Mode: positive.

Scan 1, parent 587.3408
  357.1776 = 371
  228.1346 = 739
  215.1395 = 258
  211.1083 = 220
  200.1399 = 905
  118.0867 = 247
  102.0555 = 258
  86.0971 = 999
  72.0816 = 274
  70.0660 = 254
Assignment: Ion C26H47N6O9+, likely [M+H]+ of C26H46N6O9; structure open. Likely class: Carboxylic acids and derivatives. Estimated probability 0.92. RT = 9.4 min.
Peak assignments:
- 70.0660 C4H8N+
- 72.0816 C4H10N+
- 86.0971 C5H12N+
- 102.0555 C4H8NO2+
- 118.0867 C5H12NO2+
- 200.1399 C9H18N3O2+
- 211.1083 C10H15N2O3+
- 215.1395 C10H19N2O3+
- 228.1346 C10H18N3O3+
- 357.1776 C15H25N4O6+

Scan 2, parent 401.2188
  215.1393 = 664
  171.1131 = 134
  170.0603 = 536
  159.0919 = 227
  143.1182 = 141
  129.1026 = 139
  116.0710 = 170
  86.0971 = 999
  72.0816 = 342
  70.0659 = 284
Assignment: Ion C21H29N4O4+, likely [M+H]+ of C21H28N4O4; structure open. Estimated probability 0.99. RT = 9.4 min.
Peak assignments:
- 70.0659 C4H8N+
- 72.0816 C4H10N+
- 86.0971 C5H12N+
- 116.0710 C5H10NO2+
- 129.1026 C6H13N2O+
- 143.1182 C7H15N2O+
- 159.0919 C10H11N2+
- 170.0603 C11H8NO+
- 171.1131 C8H15N2O2+
- 215.1393 C10H19N2O3+
Candidates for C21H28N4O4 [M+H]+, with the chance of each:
- CC(C)C(NC(=O)C1CCCN1C(=O)C(N)Cc1c[nH]c2ccccc12)C(=O)O (0.43)
- CC(C)C(NC(=O)C(N)Cc1c[nH]c2ccccc12)C(=O)N1CCCC1C(=O)O (0.03)
- something else (0.54)

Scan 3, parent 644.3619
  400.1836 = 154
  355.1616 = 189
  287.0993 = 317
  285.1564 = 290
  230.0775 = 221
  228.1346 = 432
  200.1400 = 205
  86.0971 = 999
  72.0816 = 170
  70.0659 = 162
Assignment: Ion C28H50N7O10+, likely [M+H]+ of C28H49N7O10; structure open. Estimated probability 0.99. RT = 9.4 min.
Peak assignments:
- 70.0659 C4H8N+
- 72.0816 C4H10N+
- 86.0971 C5H12N+
- 200.1400 C9H18N3O2+
- 228.1346 C10H18N3O3+
- 230.0775 C8H12N3O5+
- 400.1836 C16H26N5O7+

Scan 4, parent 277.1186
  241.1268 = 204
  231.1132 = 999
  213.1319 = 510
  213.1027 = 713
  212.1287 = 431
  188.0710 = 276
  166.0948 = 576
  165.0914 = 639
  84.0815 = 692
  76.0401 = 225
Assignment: Ion C14H17N2O4+, likely [M+H]+ of C14H16N2O4; structure open. Estimated probability 0.97. RT = 9.4 min.
Peak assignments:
- 76.0401 C2H6NO2+
- 84.0815 C5H10N+
- 165.0914 C10H13O2+
- 188.0710 C11H10NO2+ (loss of C3H7NO2)
- 213.1027 C13H13N2O+ (loss of CH2O2 + H2O)
- 231.1132 C13H15N2O2+ (loss of CH2O2)
Candidates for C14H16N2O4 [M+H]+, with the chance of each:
- O=C(O)CC(NCCc1c[nH]c2ccccc12)C(=O)O (0.08)
- 2-(1-carboxyethylamino)-3-(1H-indol-3-yl)propanoic acid, CC(NC(Cc1c[nH]c2ccccc12)C(=O)O)C(=O)O (0.06)
- 2-(2-carboxyethylamino)-3-(1H-indol-3-yl)propanoic acid, O=C(O)CCNC(Cc1c[nH]c2ccccc12)C(=O)O (0.04)
- something else (0.82)

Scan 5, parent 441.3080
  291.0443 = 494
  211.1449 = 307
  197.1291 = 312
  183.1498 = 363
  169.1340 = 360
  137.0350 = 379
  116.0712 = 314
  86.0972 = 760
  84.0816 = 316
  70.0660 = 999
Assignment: Ion C22H41N4O5+, likely [M+H]+ of C22H40N4O5; structure open. Estimated probability 0.94. RT = 9.4 min.
Peak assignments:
- 70.0660 C4H8N+
- 84.0816 C5H10N+
- 86.0972 C5H12N+
- 116.0712 C5H10NO2+
- 137.0350 C6H5N2O2+
- 169.1340 C9H17N2O+
- 183.1498 C10H19N2O+
- 197.1291 C10H17N2O2+
- 211.1449 C11H19N2O2+

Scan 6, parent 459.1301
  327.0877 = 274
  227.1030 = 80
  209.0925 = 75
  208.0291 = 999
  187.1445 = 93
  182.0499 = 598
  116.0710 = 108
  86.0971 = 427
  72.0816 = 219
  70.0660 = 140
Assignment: Ion C16H23N6O8S+, likely [M+H]+ of C16H22N6O8S; structure open. Likely class: Purine nucleosides. Estimated probability 0.94. RT = 9.5 min.
Peak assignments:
- 70.0660 C4H8N+
- 72.0816 C4H10N+
- 86.0971 C5H12N+
- 116.0710 C5H10NO2+
- 187.1445 C9H19N2O2+
- 209.0925 C10H13N2O3+
- 227.1030 C10H15N2O4+
Candidates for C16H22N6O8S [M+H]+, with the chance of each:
- CSc1nc(NC(=O)NC(C(=O)O)C(C)O)c2ncn(C3OC(CO)C(O)C3O)c2n1 (0.44)
- CSc1nc(N(C(N)=O)C(C(=O)O)C(C)O)c2ncn(C3OC(CO)C(O)C3O)c2n1 (0.04)
- something else (0.52)

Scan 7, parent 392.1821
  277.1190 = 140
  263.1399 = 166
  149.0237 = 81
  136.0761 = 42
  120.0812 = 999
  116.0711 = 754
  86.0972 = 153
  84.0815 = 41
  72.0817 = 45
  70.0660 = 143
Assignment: Ion C19H26N3O6+, likely [M+H]+ of C19H25N3O6; structure open. Likely class: Carboxylic acids and derivatives. Estimated probability 0.98. RT = 9.5 min.
Peak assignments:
- 70.0660 C4H8N+
- 72.0817 C4H10N+
- 84.0815 C5H10N+
- 86.0972 C5H12N+
- 116.0711 C5H10NO2+
- 120.0812 C8H10N+
- 136.0761 C8H10NO+
- 149.0237 C8H5O3+
- 263.1399 C14H19N2O3+
- 277.1190 C14H17N2O4+
Candidates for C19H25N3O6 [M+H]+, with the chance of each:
- NC(CCC(=O)NC(Cc1ccccc1)C(=O)N1CCCC1C(=O)O)C(=O)O (in silico) (0.20)
- something else (0.80)

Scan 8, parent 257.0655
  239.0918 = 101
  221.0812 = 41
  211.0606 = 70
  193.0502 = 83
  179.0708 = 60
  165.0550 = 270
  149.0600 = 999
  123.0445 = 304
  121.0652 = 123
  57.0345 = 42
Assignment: Ion C11H13O7+, likely [M+H]+ of C11H12O7; structure open. Estimated probability 0.72. RT = 9.5 min.
Peak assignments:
- 57.0345 C3H5O+
- 121.0652 C8H9O+
- 123.0445 C7H7O2+
- 149.0600 C9H9O2+
- 165.0550 C9H9O3+ (loss of C2H4O4)
- 179.0708 C10H11O3+ (loss of CH2O4)
- 193.0502 C10H9O4+ (loss of CH2O2 + H2O)
- 211.0606 C10H11O5+ (loss of CH2O2)

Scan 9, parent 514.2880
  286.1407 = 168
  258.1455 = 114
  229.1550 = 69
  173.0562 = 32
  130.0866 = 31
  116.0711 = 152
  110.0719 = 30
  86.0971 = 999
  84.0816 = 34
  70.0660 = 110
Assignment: Ion C23H40N5O8+, likely [M+H]+ of C23H39N5O8; structure open. Likely class: Polypeptides. Estimated probability 0.98. RT = 9.6 min.
Peak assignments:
- 70.0660 C4H8N+
- 86.0971 C5H12N+
- 116.0711 C5H10NO2+
- 229.1550 C11H21N2O3+
- 258.1455 C11H20N3O4+
- 286.1407 C12H20N3O5+

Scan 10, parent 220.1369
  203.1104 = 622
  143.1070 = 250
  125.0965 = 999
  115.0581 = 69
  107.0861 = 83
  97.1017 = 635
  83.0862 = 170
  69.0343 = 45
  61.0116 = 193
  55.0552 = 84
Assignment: Composition C10H22NO2S+; not identified further. Likely class: Lactones. Estimated probability 0.96. RT = 9.6 min.
Peak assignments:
- 55.0552 C4H7+
- 61.0116 C2H5S+
- 69.0343 C4H5O+
- 83.0862 C6H11+
- 97.1017 C7H13+
- 107.0861 C8H11+
- 115.0581 C6H11S+
- 125.0965 C8H13O+ (loss of C2H9NOS)
- 143.1070 C8H15O2+ (loss of C2H7NS)
- 203.1104 C10H19O2S+ (loss of NH3)

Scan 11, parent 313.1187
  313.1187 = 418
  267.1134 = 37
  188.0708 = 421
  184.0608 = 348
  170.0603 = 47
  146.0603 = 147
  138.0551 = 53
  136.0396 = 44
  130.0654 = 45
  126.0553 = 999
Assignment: Ion C17H17N2O4+, likely [M+H]+ of C17H16N2O4; structure open. Estimated probability 1.00. RT = 9.6 min.
Peak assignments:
- 126.0553 C6H8NO2+
- 130.0654 C9H8N+
- 136.0396 C7H6NO2+
- 138.0551 C7H8NO2+
- 146.0603 C9H8NO+
- 170.0603 C11H8NO+
- 184.0608 C8H10NO4+
- 188.0708 C11H10NO2+
- 313.1187 C17H17N2O4+ precursor
Candidates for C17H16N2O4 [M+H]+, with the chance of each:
- Calipyridone C, Cc1cc(O)cc(=O)n1C(Cc1c[nH]c2ccccc12)C(=O)O (0.50)
- 2-(2,6-dihydroxyanilino)-3-(1H-indol-3-yl)propanoic acid, O=C(O)C(Cc1c[nH]c2ccccc12)Nc1c(O)cccc1O (0.03)
- something else (0.47)

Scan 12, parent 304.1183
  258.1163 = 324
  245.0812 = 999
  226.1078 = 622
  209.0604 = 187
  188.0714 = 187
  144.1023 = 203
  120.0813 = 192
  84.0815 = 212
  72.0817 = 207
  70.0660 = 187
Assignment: Composition C16H18NO5+; not identified further. Estimated probability 0.99. RT = 9.6 min.
Peak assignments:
- 70.0660 C4H8N+
- 72.0817 C4H10N+
- 84.0815 C5H10N+
- 120.0813 C8H10N+
- 188.0714 C11H10NO2+
- 209.0604 C14H9O2+ (loss of C2H9NO3)
- 245.0812 C14H13O4+ (loss of C2H5NO)

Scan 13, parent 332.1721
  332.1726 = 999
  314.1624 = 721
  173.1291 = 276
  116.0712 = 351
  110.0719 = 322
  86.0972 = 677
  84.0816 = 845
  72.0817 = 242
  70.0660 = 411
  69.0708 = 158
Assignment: Formula C16H21N5O3 ([M+H]+), rings plus double bonds: 9. No structure assigned. RT = 9.6 min.
Peak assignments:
- 69.0708 C5H9+
- 70.0660 C4H8N+
- 72.0817 C4H10N+
- 84.0816 C5H10N+
- 86.0972 C5H12N+
- 110.0719 C5H8N3+
- 116.0712 C5H10NO2+
- 173.1291 C8H17N2O2+
- 314.1624 C16H20N5O2+ (loss of H2O)
- 332.1726 C16H22N5O3+ precursor

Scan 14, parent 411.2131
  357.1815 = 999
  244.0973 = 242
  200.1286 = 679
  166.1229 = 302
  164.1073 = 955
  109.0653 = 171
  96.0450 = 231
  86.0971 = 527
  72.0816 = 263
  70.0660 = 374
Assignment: Ion C20H31N2O7+, likely [M+H]+ of C20H30N2O7; structure open. Likely class: Carboxylic acids and derivatives. Estimated probability 0.90. RT = 9.6 min.
Peak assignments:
- 70.0660 C4H8N+
- 72.0816 C4H10N+
- 86.0971 C5H12N+
- 96.0450 C5H6NO+
- 109.0653 C7H9O+
- 164.1073 C10H14NO+
- 166.1229 C10H16NO+
- 200.1286 C10H18NO3+
- 357.1815 C20H25N2O4+ (loss of 3 H2O)

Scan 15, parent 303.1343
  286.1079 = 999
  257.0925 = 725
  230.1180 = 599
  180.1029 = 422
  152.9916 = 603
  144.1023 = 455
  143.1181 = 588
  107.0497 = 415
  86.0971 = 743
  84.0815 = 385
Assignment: Ion C16H19N2O4+, likely [M+NH4]+ of C16H15NO4; structure open. Estimated probability 0.85. RT = 9.6 min.
Peak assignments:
- 84.0815 C5H10N+
- 86.0971 C5H12N+
- 107.0497 C7H7O+
- 144.1023 C7H14NO2+
- 180.1029 C10H14NO2+
- 230.1180 C14H16NO2+ (loss of C2H3NO2)
- 257.0925 C14H13N2O3+ (loss of C2H6O)
- 286.1079 C16H16NO4+ (loss of NH3)

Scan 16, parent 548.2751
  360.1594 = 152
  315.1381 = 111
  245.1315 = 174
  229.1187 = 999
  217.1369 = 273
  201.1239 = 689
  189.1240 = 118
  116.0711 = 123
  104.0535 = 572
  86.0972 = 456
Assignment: Ion C23H42N5O8S+, likely [M+H]+ of C23H41N5O8S; structure open. Estimated probability 0.99. RT = 9.7 min.
Peak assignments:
- 86.0972 C5H12N+
- 104.0535 C4H10NS+
- 116.0711 C5H10NO2+
- 189.1240 C8H17N2O3+
- 201.1239 C9H17N2O3+
- 229.1187 C10H17N2O4+
- 315.1381 C14H23N2O4S+
- 360.1594 C15H26N3O5S+

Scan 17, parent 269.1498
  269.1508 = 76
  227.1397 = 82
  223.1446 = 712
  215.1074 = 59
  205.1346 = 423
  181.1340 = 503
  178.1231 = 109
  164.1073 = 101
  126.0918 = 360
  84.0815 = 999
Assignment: Ion C13H21N2O4+, likely [M+H]+ of C13H20N2O4; structure open. Likely class: Carboxylic acids and derivatives. Estimated probability 0.94. RT = 9.7 min.
Peak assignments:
- 84.0815 C5H10N+
- 126.0918 C7H12NO+
- 164.1073 C10H14NO+
- 178.1231 C11H16NO+ (loss of C2H5NO3)
- 181.1340 C10H17N2O+ (loss of C3H4O3)
- 205.1346 C12H17N2O+ (loss of CH2O2 + H2O)
- 223.1446 C12H19N2O2+ (loss of CH2O2)
- 227.1397 C11H19N2O3+ (loss of C2H2O)
- 269.1508 C13H21N2O4+ precursor
Candidates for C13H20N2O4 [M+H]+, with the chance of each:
- C#CCCC(=O)NCCCCC(NC(C)=O)C(=O)O (in silico) (0.15)
- CC(=O)NC(CCCCNCc1ccco1)C(=O)O (0.04)
- something else (0.81)

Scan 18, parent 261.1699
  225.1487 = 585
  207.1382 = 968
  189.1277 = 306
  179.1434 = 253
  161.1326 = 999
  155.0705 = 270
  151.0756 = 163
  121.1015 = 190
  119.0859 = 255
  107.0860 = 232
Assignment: Ion C13H25O5+, likely [M+H]+ of C13H24O5; structure open. Estimated probability 0.99. RT = 9.7 min.
Peak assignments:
- 107.0860 C8H11+
- 119.0859 C9H11+
- 121.1015 C9H13+
- 161.1326 C12H17+
- 179.1434 C12H19O+ (loss of CH6O4)
- 189.1277 C13H17O+ (loss of H8O4)
- 207.1382 C13H19O2+ (loss of 3 H2O)
- 225.1487 C13H21O3+ (loss of 2 H2O)

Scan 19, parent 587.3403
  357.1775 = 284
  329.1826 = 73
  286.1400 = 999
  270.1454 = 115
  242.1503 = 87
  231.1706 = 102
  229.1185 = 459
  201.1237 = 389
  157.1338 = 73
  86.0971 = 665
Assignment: Ion C26H47N6O9+, likely [M+H]+ of C26H46N6O9; structure open. Likely class: Carboxylic acids and derivatives. Estimated probability 0.99. RT = 9.7 min.
Peak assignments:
- 86.0971 C5H12N+
- 157.1338 C8H17N2O+
- 201.1237 C9H17N2O3+
- 229.1185 C10H17N2O4+
- 231.1706 C11H23N2O3+
- 242.1503 C11H20N3O3+
- 270.1454 C12H20N3O4+
- 357.1775 C15H25N4O6+

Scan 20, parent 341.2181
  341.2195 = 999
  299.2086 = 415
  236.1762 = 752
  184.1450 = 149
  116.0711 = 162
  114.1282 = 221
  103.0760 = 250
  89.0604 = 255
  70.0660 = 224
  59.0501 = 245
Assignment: Ion C16H29N4O4+, likely [M+H]+ of C16H28N4O4; structure open. Likely class: Carboxylic acids and derivatives. Estimated probability 0.91. RT = 9.8 min.
Peak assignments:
- 59.0501 C3H7O+
- 70.0660 C4H8N+
- 103.0760 C5H11O2+
- 114.1282 C7H16N+
- 116.0711 C5H10NO2+
- 184.1450 C9H18N3O+
- 236.1762 C13H22N3O+
- 299.2086 C14H27N4O3+ (loss of C2H2O)
- 341.2195 C16H29N4O4+ precursor

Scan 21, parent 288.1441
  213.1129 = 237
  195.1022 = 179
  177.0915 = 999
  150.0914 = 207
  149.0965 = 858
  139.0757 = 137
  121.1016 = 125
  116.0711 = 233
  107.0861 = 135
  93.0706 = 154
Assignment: Ion C13H22NO6+, likely [M+H]+ of C13H21NO6; structure open. Likely class: Carboxylic acids and derivatives. Estimated probability 0.91. RT = 9.8 min.
Peak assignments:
- 93.0706 C7H9+
- 107.0861 C8H11+
- 116.0711 C5H10NO2+
- 121.1016 C9H13+
- 139.0757 C8H11O2+
- 149.0965 C10H13O+
- 150.0914 C9H12NO+
- 177.0915 C11H13O2+
- 195.1022 C11H15O3+ (loss of C2H7NO3)
- 213.1129 C11H17O4+ (loss of C2H5NO2)

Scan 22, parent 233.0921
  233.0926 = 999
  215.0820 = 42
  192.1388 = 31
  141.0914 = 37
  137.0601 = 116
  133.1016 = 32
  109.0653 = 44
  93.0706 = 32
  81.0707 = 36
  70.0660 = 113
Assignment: Tentative composition C12H13N2O3+. Estimated probability 0.86. RT = 9.8 min.
Peak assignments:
- 70.0660 C4H8N+
- 81.0707 C6H9+
- 93.0706 C7H9+
- 109.0653 C7H9O+
- 133.1016 C10H13+ (loss of C2N2O3)
- 137.0601 C8H9O2+ (loss of C4H4N2O)
- 215.0820 C12H11N2O2+ (loss of H2O)
- 233.0926 C12H13N2O3+ precursor

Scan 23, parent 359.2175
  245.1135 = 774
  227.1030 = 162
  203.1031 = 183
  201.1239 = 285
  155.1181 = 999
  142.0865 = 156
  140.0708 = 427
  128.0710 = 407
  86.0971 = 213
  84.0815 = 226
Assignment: Ion C17H31N2O6+, likely [M+H]+ of C17H30N2O6; structure open. Likely class: Carboxylic acids and derivatives. Estimated probability 0.96. RT = 9.8 min.
Peak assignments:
- 84.0815 C5H10N+
- 86.0971 C5H12N+
- 128.0710 C6H10NO2+
- 140.0708 C7H10NO2+
- 142.0865 C7H12NO2+
- 155.1181 C8H15N2O+
- 201.1239 C9H17N2O3+
- 203.1031 C8H15N2O4+
- 227.1030 C10H15N2O4+
- 245.1135 C10H17N2O5+

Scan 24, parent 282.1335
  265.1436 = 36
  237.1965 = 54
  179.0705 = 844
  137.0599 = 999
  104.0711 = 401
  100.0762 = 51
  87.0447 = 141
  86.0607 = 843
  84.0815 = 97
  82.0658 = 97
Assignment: Ion C14H20NO5+, likely [M+H]+ of C14H19NO5; structure open. Estimated probability 0.98. RT = 9.9 min.
Peak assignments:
- 82.0658 C5H8N+
- 84.0815 C5H10N+
- 86.0607 C4H8NO+
- 87.0447 C4H7O2+
- 100.0762 C5H10NO+
- 104.0711 C4H10NO2+
- 137.0599 C8H9O2+
- 179.0705 C10H11O3+
Candidates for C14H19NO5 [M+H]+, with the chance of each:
- COc1cc(CCC(=O)NCCCC(=O)O)ccc1O (0.48)
- something else (0.52)

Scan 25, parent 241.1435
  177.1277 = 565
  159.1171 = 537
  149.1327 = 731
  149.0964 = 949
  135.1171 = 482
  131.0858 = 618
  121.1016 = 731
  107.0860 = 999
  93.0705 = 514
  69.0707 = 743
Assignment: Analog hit: 5-(6-Methyl-6-hydroxyheptyl)furan-2(5H)-one | CC(C)(O)CCCCCC1C=CC(=O)O1 | [M+H-H2O]+ | delta +46.0055 | +CH2O2. Ion formula C13H21O4+. The link is tentative. RT = 9.9 min.
Peak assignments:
- 69.0707 C5H9+
- 93.0705 C7H9+
- 107.0860 C8H11+
- 121.1016 C9H13+
- 131.0858 C10H11+
- 135.1171 C10H15+
- 149.0964 C10H13O+ (loss of C3H8O3)
- 149.1327 C11H17+ (loss of C2H4O4)
- 159.1171 C12H15+ (loss of CH6O4)
- 177.1277 C12H17O+ (loss of CH2O2 + H2O)

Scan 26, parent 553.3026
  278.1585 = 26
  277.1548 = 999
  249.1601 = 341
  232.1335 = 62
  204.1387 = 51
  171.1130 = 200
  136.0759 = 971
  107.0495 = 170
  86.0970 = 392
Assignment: Composition C30H41N4O6+; not identified further. Likely class: Carboxylic acids and derivatives. Estimated probability 0.99. RT = 9.9 min.
Peak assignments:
- 86.0970 C5H12N+
- 107.0495 C7H7O+
- 136.0759 C8H10NO+
- 171.1130 C8H15N2O2+
- 204.1387 C13H18NO+
- 232.1335 C14H18NO2+
- 249.1601 C14H21N2O2+
- 277.1548 C15H21N2O3+

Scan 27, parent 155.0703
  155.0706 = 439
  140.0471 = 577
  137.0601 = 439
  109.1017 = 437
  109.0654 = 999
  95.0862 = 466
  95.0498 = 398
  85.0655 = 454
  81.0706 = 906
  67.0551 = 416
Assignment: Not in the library, but it fragments like 2-(hydroxymethyl)benzoic acid (O=C(O)c1ccccc1CO) offset by +2.0157 = +H2. So [M+H]+ of C8H10O3. Treat the relationship as a lead only. RT = 9.9 min.
Peak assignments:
- 67.0551 C5H7+ (loss of C3H4O3)
- 81.0706 C6H9+ (loss of C2H2O3)
- 85.0655 C5H9O+ (loss of C3H2O2)
- 95.0498 C6H7O+ (loss of C2H4O2)
- 109.0654 C7H9O+ (loss of CH2O2)
- 137.0601 C8H9O2+ (loss of H2O)
- 155.0706 C8H11O3+ precursor

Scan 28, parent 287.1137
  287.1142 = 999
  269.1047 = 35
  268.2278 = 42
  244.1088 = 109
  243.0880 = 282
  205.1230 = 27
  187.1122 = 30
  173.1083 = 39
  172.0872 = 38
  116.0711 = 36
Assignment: Ion C14H15N4O3+, likely [M+H]+ of C14H14N4O3; structure open. Likely class: Pteridines and derivatives. Estimated probability 0.94. RT = 10.0 min.
Peak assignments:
- 116.0711 C5H10NO2+
- 172.0872 C10H10N3+
- 173.1083 C11H13N2+
- 243.0880 C12H11N4O2+ (loss of C2H4O)
- 244.1088 C13H14N3O2+ (loss of HNCO)
- 269.1047 C14H13N4O2+ (loss of H2O)
- 287.1142 C14H15N4O3+ precursor
Candidates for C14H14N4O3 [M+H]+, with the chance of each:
- 10-(2-hydroxyethyl)-7,8-dimethylbenzo[g]pteridine-2,4-dione, Cc1cc2nc3c(=O)[nH]c(=O)nc-3n(CCO)c2cc1C (0.50)
- something else (0.50)

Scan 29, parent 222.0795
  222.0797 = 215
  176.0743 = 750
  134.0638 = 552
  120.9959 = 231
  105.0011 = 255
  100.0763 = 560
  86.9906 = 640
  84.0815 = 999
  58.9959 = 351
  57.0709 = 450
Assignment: Ion C8H16NO4S+, likely [M+H]+ of C8H15NO4S; structure open. Estimated probability 0.91. RT = 10.3 min.
Peak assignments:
- 57.0709 C4H9+
- 58.9959 C2H3S+
- 84.0815 C5H10N+
- 86.9906 C3H3OS+
- 100.0763 C5H10NO+
- 105.0011 C3H5O2S+
- 120.9959 C3H5O3S+
- 134.0638 C5H12NOS+ (loss of C3H4O3)
- 176.0743 C7H14NO2S+ (loss of CH2O2)
- 222.0797 C8H16NO4S+ precursor

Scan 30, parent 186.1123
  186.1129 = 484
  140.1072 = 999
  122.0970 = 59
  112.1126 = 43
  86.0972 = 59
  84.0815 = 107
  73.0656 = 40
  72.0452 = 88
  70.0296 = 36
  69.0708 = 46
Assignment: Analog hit: 2-methyl-2-(piperidin-1-yl)propanoic acid | CC(C)(C(=O)O)N1CCCCC1 | [M+H]+ | delta +13.9793 | +O -H2. Ion C9H16NO3+, neutral C9H15NO3. The link is tentative. RT = 10.3 min.
Peak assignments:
- 69.0708 C5H9+
- 70.0296 C3H4NO+
- 72.0452 C3H6NO+
- 84.0815 C5H10N+
- 86.0972 C5H12N+
- 140.1072 C8H14NO+ (loss of CH2O2)
- 186.1129 C9H16NO3+ precursor

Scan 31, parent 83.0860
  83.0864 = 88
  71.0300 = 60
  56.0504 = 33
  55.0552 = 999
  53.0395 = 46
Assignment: Composition C6H11+; not identified further. Estimated probability 1.00. RT = 10.3 min.
Peak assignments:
- 53.0395 C4H5+ (loss of C2H6)
- 55.0552 C4H7+ (loss of C2H4)
- 83.0864 C6H11+ precursor

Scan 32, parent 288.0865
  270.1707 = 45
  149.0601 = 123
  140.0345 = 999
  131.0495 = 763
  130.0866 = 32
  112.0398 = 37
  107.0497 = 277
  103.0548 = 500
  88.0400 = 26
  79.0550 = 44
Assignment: Ion C15H14NO5+, likely [M+H]+ of C15H13NO5; structure open. Estimated probability 0.94. RT = 10.3 min.
Peak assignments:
- 79.0550 C6H7+
- 103.0548 C8H7+
- 107.0497 C7H7O+
- 131.0495 C9H7O+
- 140.0345 C6H6NO3+
- 149.0601 C9H9O2+
Candidates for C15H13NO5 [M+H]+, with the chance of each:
- O=C(OC(Cc1ccccc1)C(=O)O)c1cccnc1O (in silico) (0.17)
- O=C(O)c1ccc(=O)n(C(Cc2ccccc2)C(=O)O)c1 (0.10)
- something else (0.73)

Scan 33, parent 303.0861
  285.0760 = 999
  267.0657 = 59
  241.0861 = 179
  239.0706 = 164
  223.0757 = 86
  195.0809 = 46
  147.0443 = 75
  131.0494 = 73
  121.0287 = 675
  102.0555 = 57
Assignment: Ion C16H15O6+, likely [M+H]+ of C16H14O6; structure open. Estimated probability 0.86. RT = 10.4 min.
Peak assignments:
- 121.0287 C7H5O2+
- 131.0494 C9H7O+
- 147.0443 C9H7O2+
- 195.0809 C14H11O+
- 223.0757 C15H11O2+ (loss of CH4O4)
- 239.0706 C15H11O3+ (loss of CH2O2 + H2O)
- 241.0861 C15H13O3+ (loss of CH2O3)
- 267.0657 C16H11O4+ (loss of 2 H2O)
- 285.0760 C16H13O5+ (loss of H2O)

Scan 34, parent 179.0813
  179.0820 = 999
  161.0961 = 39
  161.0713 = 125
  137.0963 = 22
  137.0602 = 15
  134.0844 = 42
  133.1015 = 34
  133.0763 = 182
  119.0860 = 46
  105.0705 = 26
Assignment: Composition C9H11N2O2+; not identified further. Estimated probability 0.98. RT = 10.4 min.
Peak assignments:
- 105.0705 C8H9+ (loss of CH2N2O2)
- 133.0763 C8H9N2+ (loss of CH2O2)
- 134.0844 C8H10N2+•
- 137.0602 C8H9O2+ (loss of CH2N2)
- 161.0713 C9H9N2O+ (loss of H2O)
- 179.0820 C9H11N2O2+ precursor

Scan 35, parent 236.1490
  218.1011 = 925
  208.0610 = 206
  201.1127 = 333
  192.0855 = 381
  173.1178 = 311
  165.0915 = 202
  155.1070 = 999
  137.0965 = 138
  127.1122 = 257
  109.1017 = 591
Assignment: Ion C10H22NO5+, likely [M+NH4]+ of C10H18O5; structure open. Estimated probability 0.93. RT = 10.4 min.
Peak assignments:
- 109.1017 C8H13+
- 127.1122 C8H15O+
- 137.0965 C9H13O+ (loss of CH9NO4)
- 155.1070 C9H15O2+ (loss of CH7NO3)
- 165.0915 C10H13O2+ (loss of H9NO3)
- 173.1178 C9H17O3+ (loss of CH5NO2)
- 201.1127 C10H17O4+ (loss of H2O + NH3)
Candidates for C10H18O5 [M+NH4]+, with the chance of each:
- 2-Hydroxydecanedioic acid, O=C(O)CCCCCCCC(O)C(=O)O (0.53)
- something else (0.47)

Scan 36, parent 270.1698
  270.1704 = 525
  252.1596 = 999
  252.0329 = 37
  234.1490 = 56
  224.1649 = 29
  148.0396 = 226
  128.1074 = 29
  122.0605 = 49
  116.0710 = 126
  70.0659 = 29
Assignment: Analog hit: a known compound | CCCCCC(O)C=CCN1CCCC1C(=O)O | [M+H]+ | delta +13.9793 | +O -H2. Likely C14H23NO4, observed as [M+H]+. The scaffold is a hypothesis. RT = 10.5 min.
Peak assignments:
- 70.0659 C4H8N+
- 116.0710 C5H10NO2+
- 224.1649 C13H22NO2+ (loss of CH2O2)
- 252.1596 C14H22NO3+ (loss of H2O)
- 270.1704 C14H24NO4+ precursor

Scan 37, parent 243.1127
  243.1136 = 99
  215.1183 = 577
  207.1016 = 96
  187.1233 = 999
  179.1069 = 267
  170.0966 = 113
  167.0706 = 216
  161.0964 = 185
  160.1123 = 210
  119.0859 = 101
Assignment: Composition C14H15N2O2+; not identified further. This ion alone may not settle the call. Estimated probability 0.91. RT = 10.5 min.
Peak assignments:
- 119.0859 C9H11+
- 160.1123 C11H14N+ (loss of C3HNO2)
- 161.0964 C11H13O+ (loss of C3H2N2O)
- 170.0966 C12H12N+ (loss of C2H3NO2)
- 187.1233 C12H15N2+ (loss of C2O2)
- 215.1183 C13H15N2O+ (loss of CO)
- 243.1136 C14H15N2O2+ precursor

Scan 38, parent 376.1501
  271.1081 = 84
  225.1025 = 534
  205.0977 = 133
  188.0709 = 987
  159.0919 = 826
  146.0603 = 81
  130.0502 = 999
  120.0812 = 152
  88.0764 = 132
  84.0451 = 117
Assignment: Ion C18H22N3O6+, likely [M+H]+ of C18H21N3O6; structure open. Likely class: Carboxylic acids and derivatives. Estimated probability 0.98. RT = 10.5 min.
Peak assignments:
- 84.0451 C4H6NO+
- 88.0764 C4H10NO+
- 120.0812 C8H10N+
- 130.0502 C5H8NO3+
- 146.0603 C9H8NO+
- 159.0919 C10H11N2+
- 188.0709 C11H10NO2+
- 205.0977 C11H13N2O2+
- 225.1025 C14H13N2O+
- 271.1081 C15H15N2O3+
Candidates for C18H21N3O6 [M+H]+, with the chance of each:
- CC(=O)NC(CCC(=O)NC(Cc1c[nH]c2ccccc12)C(=O)O)C(=O)O (in silico) (0.22)
- something else (0.78)

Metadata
Source: Mus musculus
MS platform: Q-Exactive
Study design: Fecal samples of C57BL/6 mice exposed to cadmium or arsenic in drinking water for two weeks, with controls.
Run details: material: feces; strain: C57BL/6; time: 2 weeks exposure; method: nanoLC Q-Exactive positive DDA; medium: drinking water
Project: Fecal samples of mice exposed to heavy metals
